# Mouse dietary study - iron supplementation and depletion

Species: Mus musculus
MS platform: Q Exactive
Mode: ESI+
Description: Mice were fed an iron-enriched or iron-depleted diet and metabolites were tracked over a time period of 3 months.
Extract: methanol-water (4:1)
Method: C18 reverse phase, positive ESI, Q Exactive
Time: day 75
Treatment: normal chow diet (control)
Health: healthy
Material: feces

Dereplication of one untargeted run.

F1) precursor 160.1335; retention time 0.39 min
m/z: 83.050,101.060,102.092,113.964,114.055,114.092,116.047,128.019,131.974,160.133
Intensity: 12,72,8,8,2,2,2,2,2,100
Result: The ion is C8H18NO2+.
Peak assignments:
m/z 160.133 C8H18NO2+ (precursor)
m/z 102.092 C5H12NO+ (C3H6O lost)
m/z 101.060 C5H9O2+ (C3H9N lost)
m/z 83.050 C5H7O+ (C3H11NO lost)

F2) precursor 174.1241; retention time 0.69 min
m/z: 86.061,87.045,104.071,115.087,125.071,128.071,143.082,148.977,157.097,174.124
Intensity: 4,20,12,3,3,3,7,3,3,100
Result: Ion C7H16N3O2+, likely [M+H]+ of C7H15N3O2; structure open.
Structure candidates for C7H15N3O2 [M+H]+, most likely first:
CN=C(NC)NCCCC(=O)O (in silico), p=23%
other, p=77%
Peak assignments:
m/z 174.124 C7H16N3O2+ (precursor)
m/z 157.097 C7H13N2O2+ (NH3 lost)
m/z 143.082 C6H11N2O2+ (CH5N lost)
m/z 128.071 C6H10NO2+ (CH6N2 lost)
m/z 125.071 C6H9N2O+ (CH7NO lost)
m/z 115.087 C5H11N2O+ (C2H5NO lost)
m/z 104.071 C4H10NO2+ (C3H6N2 lost)
m/z 87.045 C4H7O2+ (C3H9N3 lost)
m/z 86.061 C4H8NO+ (C3H8N2O lost)

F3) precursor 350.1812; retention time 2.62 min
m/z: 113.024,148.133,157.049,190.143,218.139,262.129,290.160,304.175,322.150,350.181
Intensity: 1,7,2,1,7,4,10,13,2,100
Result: The ion is C15H28NO8+.
Peak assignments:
m/z 350.181 C15H28NO8+ (precursor)
m/z 322.150 C13H24NO8+ (C2H4 lost)
m/z 304.175 C14H26NO6+ (CH2O2 lost)
m/z 290.160 C13H24NO6+ (C2H4O2 lost)
m/z 262.129 C11H20NO6+ (C4H8O2 lost)
m/z 218.139 C10H20NO4+ (C5H8O4 lost)
m/z 190.143 C9H20NO3+ (C6H8O5 lost)
m/z 157.049 C7H9O4+ (C8H19NO4 lost)
m/z 148.133 C7H18NO2+
m/z 113.024 C5H5O3+

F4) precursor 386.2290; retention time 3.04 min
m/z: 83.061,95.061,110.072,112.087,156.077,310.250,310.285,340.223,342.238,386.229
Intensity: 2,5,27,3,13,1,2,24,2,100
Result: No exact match. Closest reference: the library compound, CCCCCC(C)NC(Cc1cnc[nH]1)C(=O)O ([M+H]+ 254.1863), shifted by +132.0423 (+C5H8O4). That gives C18H31N3O6 ([M+H]+).
Peak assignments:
m/z 386.229 C18H32N3O6+ (precursor)
m/z 342.238 C17H32N3O4+ (CO2 lost)
m/z 340.223 C17H30N3O4+ (CH2O2 lost)
m/z 156.077 C6H10N3O2+
m/z 112.087 C5H10N3+
m/z 110.072 C5H8N3+
m/z 95.061 C5H7N2+
m/z 83.061 C4H7N2+

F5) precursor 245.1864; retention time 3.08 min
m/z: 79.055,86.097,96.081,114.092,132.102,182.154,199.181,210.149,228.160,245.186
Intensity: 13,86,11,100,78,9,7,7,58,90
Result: Ion C12H25N2O3+, likely [M+H]+ of C12H24N2O3; structure open. Class: Carboxylic acids and derivatives.
Structure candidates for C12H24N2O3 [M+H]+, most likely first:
2-(6-aminohexanoylamino)-4-methylpentanoic acid, CC(C)CC(NC(=O)CCCCCN)C(=O)O, p=22%
2-(6-aminohexanoylamino)-3-methylpentanoic acid, CCC(C)C(NC(=O)CCCCCN)C(=O)O, p=8%
N-(6-aminohexanoyl)-6-aminohexanoic acid, NCCCCCC(=O)NCCCCCC(=O)O, p=7%
other, p=63%
Peak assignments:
m/z 245.186 C12H25N2O3+ (precursor)
m/z 228.160 C12H22NO3+ (NH3 lost)
m/z 210.149 C12H20NO2+ (H2O + NH3 lost)
m/z 199.181 C11H23N2O+ (CH2O2 lost)
m/z 182.154 C11H20NO+ (CH5NO2 lost)
m/z 132.102 C6H14NO2+ (C6H11NO lost)
m/z 114.092 C6H12NO+ (C6H13NO2 lost)
m/z 96.081 C6H10N+ (C6H15NO3 lost)
m/z 86.097 C5H12N+ (C7H13NO3 lost)
m/z 79.055 C6H7+ (C6H18N2O3 lost)

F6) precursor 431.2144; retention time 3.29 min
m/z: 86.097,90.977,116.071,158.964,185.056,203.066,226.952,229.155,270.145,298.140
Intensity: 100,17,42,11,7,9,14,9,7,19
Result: Ion C18H31N4O8+, likely [M+H]+ of C18H30N4O8; structure open. Class: Polypeptides.
Structure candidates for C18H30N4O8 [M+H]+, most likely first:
CC(C)CC(NC(=O)C(CO)NC(=O)C(N)CC(=O)O)C(=O)N1CCCC1C(=O)O (in silico), p=5%
CCC(C)C(NC(=O)C(CO)NC(=O)C(N)CC(=O)O)C(=O)N1CCCC1C(=O)O (in silico), p=5%
CC(C)CC(NC(=O)C(CC(=O)O)NC(=O)C(N)CO)C(=O)N1CCCC1C(=O)O (in silico), p=4%
other, p=86%
Peak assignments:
m/z 298.140 C13H20N3O5+ (C5H11NO3 lost)
m/z 270.145 C12H20N3O4+ (C6H11NO4 lost)
m/z 229.155 C11H21N2O3+
m/z 203.066 C7H11N2O5+
m/z 185.056 C7H9N2O4+
m/z 116.071 C5H10NO2+
m/z 86.097 C5H12N+

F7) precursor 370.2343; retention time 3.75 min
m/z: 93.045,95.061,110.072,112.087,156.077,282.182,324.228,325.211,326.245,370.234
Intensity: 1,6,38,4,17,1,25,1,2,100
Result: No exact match. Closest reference: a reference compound, CCCCCCCCCCCC(=O)NC(Cc1c[nH]cn1)C(=O)O ([M+H]+ 338.2438), shifted by +31.9898 (+O2). So [M+H]+ of C18H31N3O5. Likely change: two more oxygens. The formula is firmer than the structure.
Peak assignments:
m/z 370.234 C18H32N3O5+ (precursor)
m/z 324.228 C17H30N3O3+ (CH2O2 lost)
m/z 156.077 C6H10N3O2+
m/z 112.087 C5H10N3+
m/z 110.072 C5H8N3+
m/z 95.061 C5H7N2+
m/z 93.045 C5H5N2+

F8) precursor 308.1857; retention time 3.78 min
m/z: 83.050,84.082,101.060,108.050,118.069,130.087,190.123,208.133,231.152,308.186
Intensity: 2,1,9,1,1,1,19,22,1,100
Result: Ion formula probably C17H26NO4+.
Peak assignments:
m/z 308.186 C17H26NO4+ (precursor)
m/z 208.133 C12H18NO2+ (C5H8O2 lost)
m/z 190.123 C12H16NO+ (C5H10O3 lost)
m/z 130.087 C6H12NO2+ (C11H14O2 lost)
m/z 101.060 C5H9O2+
m/z 84.082 C5H10N+
m/z 83.050 C5H7O+

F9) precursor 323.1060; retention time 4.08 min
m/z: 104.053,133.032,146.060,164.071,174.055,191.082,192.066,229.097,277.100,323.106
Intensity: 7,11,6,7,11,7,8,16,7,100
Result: Ion formula probably C15H19N2O4S+. Class: Carboxylic acids and derivatives.
Peak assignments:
m/z 323.106 C15H19N2O4S+ (precursor)
m/z 229.097 C13H13N2O2+ (C2H6O2S lost)
m/z 192.066 C10H10NO3+ (C5H9NOS lost)
m/z 191.082 C10H11N2O2+ (C5H8O2S lost)
m/z 174.055 C10H8NO2+ (C5H11NO2S lost)
m/z 164.071 C9H10NO2+ (C6H9NO2S lost)
m/z 146.060 C9H8NO+ (C6H11NO3S lost)
m/z 133.032 C5H9O2S+ (C10H10N2O2 lost)
m/z 104.053 C4H10NS+

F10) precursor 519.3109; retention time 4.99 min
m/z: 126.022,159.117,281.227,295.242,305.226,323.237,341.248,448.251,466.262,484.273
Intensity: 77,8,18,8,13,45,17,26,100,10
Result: Ion C25H47N2O7S+, likely [M+NH4]+ of C25H43NO7S; structure open. Class: Steroids and steroid derivatives.
Structure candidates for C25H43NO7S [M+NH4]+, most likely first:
CC(CC(=O)NCCS(=O)(=O)O)C1CCC2C3C(O)CC4CC(O)CCC4(C)C3CC(O)C12C, p=16%
CC(CC(=O)NCCS(=O)(=O)O)C1CCC2C3C(O)C(O)C4CC(O)CCC4(C)C3CCC12C (in silico), p=12%
CC12CCC(O)CC1CC(O)C1C2CC(O)C2(C)C(CCCC(=O)NCCS(=O)(=O)O)CCC12, p=4%
other, p=68%
Peak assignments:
m/z 484.273 C25H42NO6S+ (H2O + NH3 lost)
m/z 466.262 C25H40NO5S+ (2 H2O + NH3 lost)
m/z 448.251 C25H38NO4S+ (H9NO3 lost)
m/z 341.248 C23H33O2+ (C2H14N2O5S lost)
m/z 305.226 C15H33N2O2S+
m/z 295.242 C22H31+
m/z 281.227 C21H29+
m/z 159.117 C12H15+
m/z 126.022 C2H8NO3S+

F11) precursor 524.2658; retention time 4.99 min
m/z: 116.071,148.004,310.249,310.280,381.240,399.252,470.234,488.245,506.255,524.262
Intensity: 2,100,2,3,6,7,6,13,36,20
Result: Ion C25H43NNaO7S+, likely [M+Na]+ of C25H43NO7S; structure open. Class: Steroids and steroid derivatives.
Structure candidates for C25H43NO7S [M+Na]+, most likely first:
CC(CC(=O)NCCS(=O)(=O)O)C1CCC2C3C(O)C(O)C4CC(O)CCC4(C)C3CCC12C (in silico), p=10%
CC12CCC(O)CC1CC(O)C1C2CC(O)C2(C)C(CCCC(=O)NCCS(=O)(=O)O)CCC12, p=3%
other, p=87%
Peak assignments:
m/z 524.262 C25H43NNaO7S+ (precursor)
m/z 506.255 C25H41NNaO6S+ (H2O lost)
m/z 399.252 C23H36NaO4+ (C2H7NO3S lost)

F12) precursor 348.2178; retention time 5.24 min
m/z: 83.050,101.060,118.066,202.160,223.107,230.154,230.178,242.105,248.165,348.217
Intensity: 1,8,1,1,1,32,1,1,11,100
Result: Ion formula probably C20H30NO4+.
Peak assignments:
m/z 348.217 C20H30NO4+ (precursor)
m/z 248.165 C15H22NO2+ (C5H8O2 lost)
m/z 230.154 C15H20NO+ (C5H10O3 lost)
m/z 202.160 C14H20N+ (C6H10O4 lost)
m/z 101.060 C5H9O2+

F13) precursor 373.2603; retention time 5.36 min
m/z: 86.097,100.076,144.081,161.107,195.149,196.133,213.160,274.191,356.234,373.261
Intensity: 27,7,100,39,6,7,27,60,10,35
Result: Ion C21H33N4O2+, likely [M+H]+ of C21H32N4O2; structure open. Class: Carboxylic acids and derivatives.
Peak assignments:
m/z 373.261 C21H33N4O2+ (precursor)
m/z 356.234 C21H30N3O2+ (NH3 lost)
m/z 274.191 C16H24N3O+ (C5H9NO lost)
m/z 213.160 C11H21N2O2+ (C10H12N2 lost)
m/z 196.133 C11H18NO2+ (C10H15N3 lost)
m/z 195.149 C11H19N2O+ (C10H14N2O lost)
m/z 161.107 C10H13N2+
m/z 144.081 C10H10N+
m/z 100.076 C5H10NO+
m/z 86.097 C5H12N+

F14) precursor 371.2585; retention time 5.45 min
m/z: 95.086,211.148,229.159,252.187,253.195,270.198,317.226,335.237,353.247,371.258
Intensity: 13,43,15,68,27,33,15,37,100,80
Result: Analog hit: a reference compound | CC(CCC(=O)O)C1C(O)CC2C3C(O)CC4CC(O)CCC4(C)C3CCC21C | [M+H-2H2O]+ | delta -2.0157 | -H2. Ion formula C24H35O3+. The link is tentative.
Peak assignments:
m/z 371.258 C24H35O3+ (precursor)
m/z 353.247 C24H33O2+ (H2O lost)
m/z 335.237 C24H31O+ (2 H2O lost)
m/z 253.195 C19H25+ (C5H10O3 lost)
m/z 252.187 C19H24+•
m/z 229.159 C16H21O+ (C8H14O2 lost)
m/z 211.148 C16H19+ (C8H16O3 lost)
m/z 95.086 C7H11+

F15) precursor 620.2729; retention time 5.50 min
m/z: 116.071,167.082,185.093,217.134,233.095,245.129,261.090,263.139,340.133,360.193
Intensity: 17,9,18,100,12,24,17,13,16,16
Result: Ion C29H42N5O8S+, likely [M+H]+ of C29H41N5O8S; structure open. Class: Polypeptides.
Structure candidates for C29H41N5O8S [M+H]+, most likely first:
CSCCC(NC(=O)C(N)CCC(=O)O)C(=O)N1CCCC1C(=O)NC(Cc1ccccc1)C(=O)N1CCCC1C(=O)O (in silico), p=23%
other, p=77%
Peak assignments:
m/z 340.133 C15H22N3O4S+
m/z 263.139 C12H17N5O2+•
m/z 245.129 C14H17N2O2+
m/z 217.134 C13H17N2O+
m/z 185.093 C8H13N2O3+
m/z 167.082 C8H11N2O2+
m/z 116.071 C5H10NO2+

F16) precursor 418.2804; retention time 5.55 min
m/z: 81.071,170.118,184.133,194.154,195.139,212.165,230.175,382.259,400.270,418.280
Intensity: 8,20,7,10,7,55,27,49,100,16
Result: Ion C21H40NO7+, likely [M+H]+ of C21H39NO7; structure open.
Peak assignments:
m/z 418.280 C21H40NO7+ (precursor)
m/z 400.270 C21H38NO6+ (H2O lost)
m/z 382.259 C21H36NO5+ (2 H2O lost)
m/z 230.175 C12H24NO3+ (C9H16O4 lost)
m/z 212.165 C12H22NO2+
m/z 195.139 C12H19O2+
m/z 194.154 C12H20NO+
m/z 184.133 C10H18NO2+
m/z 170.118 C9H16NO2+
m/z 81.071 C6H9+

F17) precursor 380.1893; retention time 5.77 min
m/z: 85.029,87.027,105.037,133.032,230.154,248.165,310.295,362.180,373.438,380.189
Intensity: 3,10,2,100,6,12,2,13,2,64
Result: Ion C20H30NO4S+, likely [M+H]+ of C20H29NO4S; structure open.
Structure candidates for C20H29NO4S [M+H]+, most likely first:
C=C1CCC2C(CNC(CCSC)C(=O)O)C(=O)OC2C2C(=C)CCC12, p=43%
other, p=57%
Peak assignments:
m/z 380.189 C20H30NO4S+ (precursor)
m/z 362.180 C20H28NO3S+ (H2O lost)
m/z 248.165 C15H22NO2+ (C5H8O2S lost)
m/z 230.154 C15H20NO+ (C5H10O3S lost)
m/z 133.032 C5H9O2S+
m/z 87.027 C4H7S+

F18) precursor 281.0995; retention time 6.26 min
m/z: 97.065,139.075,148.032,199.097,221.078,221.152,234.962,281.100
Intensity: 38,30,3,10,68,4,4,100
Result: Ion C12H18NaO6+, likely [M+Na]+ of C12H18O6; structure open. Class: Carboxylic acids and derivatives.
Structure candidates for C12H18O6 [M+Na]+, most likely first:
(2,3-diacetyloxycyclohexyl) acetate, CC(=O)OC1CCCC(OC(C)=O)C1OC(C)=O, p=13%
[(2R,3S)-2,3-diacetyloxyhex-5-enyl] acetate, C=CCC(OC(C)=O)C(COC(C)=O)OC(C)=O, p=10%
(3,4-diacetyloxycyclohexyl) acetate, CC(=O)OC1CCC(OC(C)=O)C(OC(C)=O)C1, p=6%
[(2S,4S)-2,4-diacetyloxyhex-5-enyl] acetate, C=CC(CC(COC(C)=O)OC(C)=O)OC(C)=O, p=3%
other, p=68%
Peak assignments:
m/z 281.100 C12H18NaO6+ (precursor)
m/z 221.078 C10H14NaO4+ (C2H4O2 lost)
m/z 199.097 C10H15O4+ (C2H3NaO2 lost)
m/z 139.075 C8H11O2+ (C4H7NaO4 lost)
m/z 97.065 C6H9O+ (C6H9NaO5 lost)

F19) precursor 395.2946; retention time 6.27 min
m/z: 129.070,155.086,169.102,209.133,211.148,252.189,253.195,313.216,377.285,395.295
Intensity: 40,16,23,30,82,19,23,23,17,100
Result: The ion is C27H39O2+. Class: Steroids and steroid derivatives.
Peak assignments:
m/z 395.295 C27H39O2+ (precursor)
m/z 377.285 C27H37O+ (H2O lost)
m/z 313.216 C21H29O2+ (C6H10 lost)
m/z 253.195 C19H25+ (C8H14O2 lost)
m/z 252.189 C19H24+•
m/z 211.148 C16H19+ (C11H20O2 lost)
m/z 209.133 C16H17+ (C11H22O2 lost)
m/z 169.102 C13H13+
m/z 155.086 C12H11+
m/z 129.070 C10H9+

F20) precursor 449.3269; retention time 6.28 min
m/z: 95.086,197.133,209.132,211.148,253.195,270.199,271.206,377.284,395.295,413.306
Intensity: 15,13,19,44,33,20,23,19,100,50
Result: The ion is C27H45O5+. Class: Steroids and steroid derivatives.
Structure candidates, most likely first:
CC(CCCC(C)C1C(O)CC2C3C(O)CC4CC(O)CCC4(C)C3CC(O)C21C)C(=O)O as [M+H-H2O]+, p=15%
7beta,12alpha-Dihydroxy-3-oxo-5beta-cholestan-26-oic acid, CC(CCCC(C)C1CCC2C3C(O)CC4CC(=O)CCC4(C)C3CC(O)C12C)C(=O)O as [M+H]+, p=7%
other, p=78%
Peak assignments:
m/z 413.306 C27H41O3+ (2 H2O lost)
m/z 395.295 C27H39O2+ (3 H2O lost)
m/z 377.284 C27H37O+ (H8O4 lost)
m/z 271.206 C19H27O+ (C8H18O4 lost)
m/z 270.199 C19H26O+•
m/z 211.148 C16H19+
m/z 209.132 C16H17+
m/z 197.133 C15H17+
m/z 95.086 C7H11+

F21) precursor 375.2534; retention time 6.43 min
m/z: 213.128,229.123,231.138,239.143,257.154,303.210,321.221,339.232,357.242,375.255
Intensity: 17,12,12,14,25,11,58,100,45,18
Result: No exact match. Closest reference: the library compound, CC(C=CC(=O)O)C1CCC2C3C(O)C(O)C4CC(O)CCC4(C)C3CCC12C ([M+H-H2O]+ 389.2686), shifted by -14.0157 (-CH2). Ion formula C23H35O4+. The formula is firmer than the structure.
Peak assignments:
m/z 375.255 C23H35O4+ (precursor)
m/z 357.242 C23H33O3+ (H2O lost)
m/z 339.232 C23H31O2+ (2 H2O lost)
m/z 321.221 C23H29O+ (3 H2O lost)
m/z 257.154 C17H21O2+ (C6H14O2 lost)
m/z 231.138 C15H19O2+ (C8H16O2 lost)
m/z 229.123 C15H17O2+ (C8H18O2 lost)
m/z 213.128 C15H17O+ (C8H18O3 lost)

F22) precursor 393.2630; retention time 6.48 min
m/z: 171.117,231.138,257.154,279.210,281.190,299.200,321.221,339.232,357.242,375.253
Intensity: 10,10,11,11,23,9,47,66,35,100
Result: The ion is C23H37O5+. Class: Steroids and steroid derivatives.
Peak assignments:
m/z 375.253 C23H35O4+ (H2O lost)
m/z 339.232 C23H31O2+ (3 H2O lost)
m/z 321.221 C23H29O+ (H8O4 lost)
m/z 299.200 C20H27O2+ (C3H10O3 lost)
m/z 281.190 C20H25O+ (C3H12O4 lost)
m/z 231.138 C15H19O2+ (C8H18O3 lost)
m/z 171.117 C13H15+

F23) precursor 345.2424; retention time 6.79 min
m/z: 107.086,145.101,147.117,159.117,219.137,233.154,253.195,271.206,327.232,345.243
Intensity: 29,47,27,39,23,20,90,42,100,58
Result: The ion is C22H33O3+.
Peak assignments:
m/z 345.243 C22H33O3+ (precursor)
m/z 327.232 C22H31O2+ (H2O lost)
m/z 271.206 C19H27O+ (C3H6O2 lost)
m/z 253.195 C19H25+ (C3H8O3 lost)
m/z 233.154 C15H21O2+ (C7H12O lost)
m/z 159.117 C12H15+ (C10H18O3 lost)
m/z 147.117 C11H15+ (C11H18O3 lost)
m/z 145.101 C11H13+
m/z 107.086 C8H11+

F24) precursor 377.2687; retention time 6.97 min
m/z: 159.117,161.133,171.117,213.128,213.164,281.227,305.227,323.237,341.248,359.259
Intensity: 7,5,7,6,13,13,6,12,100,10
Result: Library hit: CC(CC(=O)O)C1CCC2C3C(O)CC4CC(O)CCC4(C)C3CC(O)C12C; C23H38O5; [M+H-H2O]+.
Peak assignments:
m/z 359.259 C23H35O3+ (H2O lost)
m/z 341.248 C23H33O2+ (2 H2O lost)
m/z 323.237 C23H31O+ (3 H2O lost)
m/z 305.227 C23H29+ (H8O4 lost)
m/z 281.227 C21H29+ (C2H8O4 lost)
m/z 213.164 C16H21+ (C7H16O4 lost)
m/z 171.117 C13H15+
m/z 161.133 C12H17+
m/z 159.117 C12H15+

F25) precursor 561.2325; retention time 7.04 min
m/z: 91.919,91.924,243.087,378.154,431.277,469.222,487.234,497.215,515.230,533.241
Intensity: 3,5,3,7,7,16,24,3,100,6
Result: Best formula C29H36O11 as [M+H]+; not identified further.
Peak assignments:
m/z 533.241 C28H37O10+ (CO lost)
m/z 515.230 C28H35O9+ (CH2O2 lost)
m/z 487.234 C27H35O8+ (C2H2O3 lost)
m/z 469.222 C27H33O7+ (C2H4O4 lost)

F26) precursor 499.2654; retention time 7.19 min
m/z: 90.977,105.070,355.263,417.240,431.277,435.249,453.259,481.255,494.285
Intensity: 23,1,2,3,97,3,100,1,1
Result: Best formula C24H38N2O9 as [M+H]+; not identified further.
Peak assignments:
m/z 453.259 C23H37N2O7+ (CH2O2 lost)

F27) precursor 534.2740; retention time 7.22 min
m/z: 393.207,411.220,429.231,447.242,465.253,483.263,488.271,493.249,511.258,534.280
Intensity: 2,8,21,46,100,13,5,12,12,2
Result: Unassigned.

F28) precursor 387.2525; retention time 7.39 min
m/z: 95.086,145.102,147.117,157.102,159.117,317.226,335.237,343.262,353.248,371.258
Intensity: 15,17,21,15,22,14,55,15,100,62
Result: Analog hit: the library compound | CC(CCC(=O)O)C1CCC2C3C(=O)CC4CC(=O)CCC4(C)C3CCC12C | [M+H]+ | delta -2.0157 | -H2. That gives C24H34O4 ([M+H]+). Suggests two fewer hydrogens (one more ring or double bond). The scaffold is a hypothesis.
Peak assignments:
m/z 159.117 C12H15+
m/z 157.102 C12H13+
m/z 147.117 C11H15+
m/z 145.102 C11H13+
m/z 95.086 C7H11+

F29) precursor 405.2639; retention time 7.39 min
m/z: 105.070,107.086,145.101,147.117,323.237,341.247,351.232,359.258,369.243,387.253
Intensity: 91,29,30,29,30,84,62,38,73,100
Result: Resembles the [M+H-H2O]+ spectrum of cholic acid (CC(CCC(=O)O)C1CCC2C3C(O)CC4CC(O)CCC4(C)C3CC(O)C12C, m/z 391.2843); the precursor differs by +O -H2. Ion formula C24H37O5+. The formula is firmer than the structure.
Peak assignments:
m/z 387.253 C24H35O4+ (H2O lost)
m/z 369.243 C24H33O3+ (2 H2O lost)
m/z 351.232 C24H31O2+ (3 H2O lost)
m/z 323.237 C23H31O+ (CH6O4 lost)
m/z 147.117 C11H15+
m/z 145.101 C11H13+
m/z 107.086 C8H11+
m/z 105.070 C8H9+

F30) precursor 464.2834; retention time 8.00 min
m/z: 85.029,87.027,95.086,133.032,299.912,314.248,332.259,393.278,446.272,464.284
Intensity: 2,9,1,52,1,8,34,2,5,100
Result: Ion formula probably C26H42NO4S+.
Peak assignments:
m/z 464.284 C26H42NO4S+ (precursor)
m/z 446.272 C26H40NO3S+ (H2O lost)
m/z 332.259 C21H34NO2+ (C5H8O2S lost)
m/z 314.248 C21H32NO+ (C5H10O3S lost)
m/z 133.032 C5H9O2S+
m/z 87.027 C4H7S+

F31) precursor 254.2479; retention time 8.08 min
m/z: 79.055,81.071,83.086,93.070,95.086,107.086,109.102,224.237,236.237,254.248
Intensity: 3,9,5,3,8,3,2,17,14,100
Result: The ion is C16H32NO+.
Peak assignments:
m/z 254.248 C16H32NO+ (precursor)
m/z 236.237 C16H30N+ (H2O lost)
m/z 224.237 C15H30N+ (CH2O lost)
m/z 109.102 C8H13+ (C8H19NO lost)
m/z 107.086 C8H11+ (C8H21NO lost)
m/z 95.086 C7H11+ (C9H21NO lost)
m/z 93.070 C7H9+ (C9H23NO lost)
m/z 83.086 C6H11+ (C10H21NO lost)
m/z 81.071 C6H9+ (C10H23NO lost)
m/z 79.055 C6H7+ (C10H25NO lost)

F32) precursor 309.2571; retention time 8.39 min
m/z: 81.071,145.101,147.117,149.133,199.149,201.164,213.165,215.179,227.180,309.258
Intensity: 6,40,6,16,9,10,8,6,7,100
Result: The ion is C23H33+. Possibly formed in the source.
Peak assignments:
m/z 309.258 C23H33+ (precursor)
m/z 227.180 C17H23+ (C6H10 lost)
m/z 215.179 C16H23+ (C7H10 lost)
m/z 213.165 C16H21+ (C7H12 lost)
m/z 201.164 C15H21+ (C8H12 lost)
m/z 199.149 C15H19+ (C8H14 lost)
m/z 149.133 C11H17+ (C12H16 lost)
m/z 147.117 C11H15+ (C12H18 lost)
m/z 145.101 C11H13+ (C12H20 lost)
m/z 81.071 C6H9+

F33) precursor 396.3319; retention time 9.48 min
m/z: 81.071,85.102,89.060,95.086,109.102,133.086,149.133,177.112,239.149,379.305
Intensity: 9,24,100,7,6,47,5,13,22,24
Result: Ion C20H46NO6+, likely [M+NH4]+ of C20H42O6; structure open. Class: Organooxygen compounds.
Structure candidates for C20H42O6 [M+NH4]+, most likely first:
2-[2-[2-[2-(2-decoxyethoxy)ethoxy]ethoxy]ethoxy]ethanol, CCCCCCCCCCOCCOCCOCCOCCOCCO, p=52%
CCCCC(C)CCCCOCCOCCOCCOCCOCCO, p=6%
CCCCCCC(C)CCOCCOCCOCCOCCOCCO, p=5%
CC(C)CCCCCCCOCCOCCOCCOCCOCCO, p=4%
CCCCCC(C)CCCOCCOCCOCCOCCOCCO, p=4%
other, p=29%
Peak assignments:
m/z 379.305 C20H43O6+ (NH3 lost)
m/z 239.149 C10H23O6+ (C10H23N lost)
m/z 177.112 C8H17O4+
m/z 149.133 C11H17+
m/z 133.086 C6H13O3+
m/z 109.102 C8H13+
m/z 95.086 C7H11+
m/z 89.060 C4H9O2+
m/z 85.102 C6H13+
m/z 81.071 C6H9+

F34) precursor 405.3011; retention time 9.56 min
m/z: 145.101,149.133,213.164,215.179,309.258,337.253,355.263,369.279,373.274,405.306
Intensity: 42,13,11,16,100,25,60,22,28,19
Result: methyl (3alpha)-3-hydroxy-12-oxocholan-24-oate, C25H40O4, [M+H]+, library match (level 2). SMILES COC(=O)CCC(C)C1CCC2C3CCC4CC(O)CCC4(C)C3CC(=O)C12C. Class: Lipids and lipid-like molecules / Steroids and steroid derivatives.
Peak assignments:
m/z 405.306 C25H41O4+ (precursor)
m/z 373.274 C24H37O3+ (CH4O lost)
m/z 369.279 C25H37O2+ (2 H2O lost)
m/z 355.263 C24H35O2+ (CH6O2 lost)
m/z 337.253 C24H33O+ (CH8O3 lost)
m/z 309.258 C23H33+ (C2H8O4 lost)
m/z 215.179 C16H23+ (C9H18O4 lost)
m/z 213.164 C16H21+ (C9H20O4 lost)
m/z 149.133 C11H17+
m/z 145.101 C11H13+

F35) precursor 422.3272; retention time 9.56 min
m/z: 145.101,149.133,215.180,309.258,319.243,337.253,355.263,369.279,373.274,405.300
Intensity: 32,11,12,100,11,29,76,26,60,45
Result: The ion is C25H44NO4+. Class: Steroids and steroid derivatives.
Peak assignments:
m/z 405.300 C25H41O4+ (NH3 lost)
m/z 373.274 C24H37O3+ (CH7NO lost)
m/z 369.279 C25H37O2+ (2 H2O + NH3 lost)
m/z 355.263 C24H35O2+ (CH9NO2 lost)
m/z 337.253 C24H33O+ (CH11NO3 lost)
m/z 319.243 C24H31+ (CH13NO4 lost)
m/z 309.258 C23H33+ (C2H11NO4 lost)
m/z 215.180 C16H23+
m/z 149.133 C11H17+
m/z 145.101 C11H13+

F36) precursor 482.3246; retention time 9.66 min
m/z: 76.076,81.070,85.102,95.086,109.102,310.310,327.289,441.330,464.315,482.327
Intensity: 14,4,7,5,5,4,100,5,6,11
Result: Ion C23H49NO7P+, likely [M+H]+ of C23H48NO7P; structure open. Class: Glycerophospholipids.
Structure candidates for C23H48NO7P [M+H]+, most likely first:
CCCCCCCCCCCCCCCCC(=O)OCC(O)COP(=O)(O)OCCNC (in silico), p=17%
other, p=83%
Peak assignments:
m/z 482.327 C23H49NO7P+ (precursor)
m/z 464.315 C23H47NO6P+ (H2O lost)
m/z 327.289 C20H39O3+ (C3H10NO4P lost)
m/z 310.310 C20H40NO+ (C3H9O6P lost)
m/z 109.102 C8H13+
m/z 95.086 C7H11+
m/z 85.102 C6H13+
m/z 81.070 C6H9+
m/z 76.076 C3H10NO+

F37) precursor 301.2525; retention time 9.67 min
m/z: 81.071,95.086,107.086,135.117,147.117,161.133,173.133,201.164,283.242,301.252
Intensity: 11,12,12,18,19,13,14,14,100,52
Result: The ion is C21H33O+. Class: Steroids and steroid derivatives.
Peak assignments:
m/z 301.252 C21H33O+ (precursor)
m/z 283.242 C21H31+ (H2O lost)
m/z 201.164 C15H21+ (C6H12O lost)
m/z 173.133 C13H17+ (C8H16O lost)
m/z 161.133 C12H17+ (C9H16O lost)
m/z 147.117 C11H15+ (C10H18O lost)
m/z 135.117 C10H15+ (C11H18O lost)
m/z 107.086 C8H11+ (C13H22O lost)
m/z 95.086 C7H11+
m/z 81.071 C6H9+

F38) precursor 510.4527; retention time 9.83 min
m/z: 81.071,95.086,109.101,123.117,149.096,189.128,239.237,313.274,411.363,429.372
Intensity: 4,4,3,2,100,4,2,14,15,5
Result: Level 4: C31H60NO4+.
Peak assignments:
m/z 429.372 C29H49O2+ (C2H11NO2 lost)
m/z 411.363 C29H47O+ (C2H13NO3 lost)
m/z 313.274 C19H37O3+ (C12H23NO lost)
m/z 149.096 C10H13O+
m/z 95.086 C7H11+
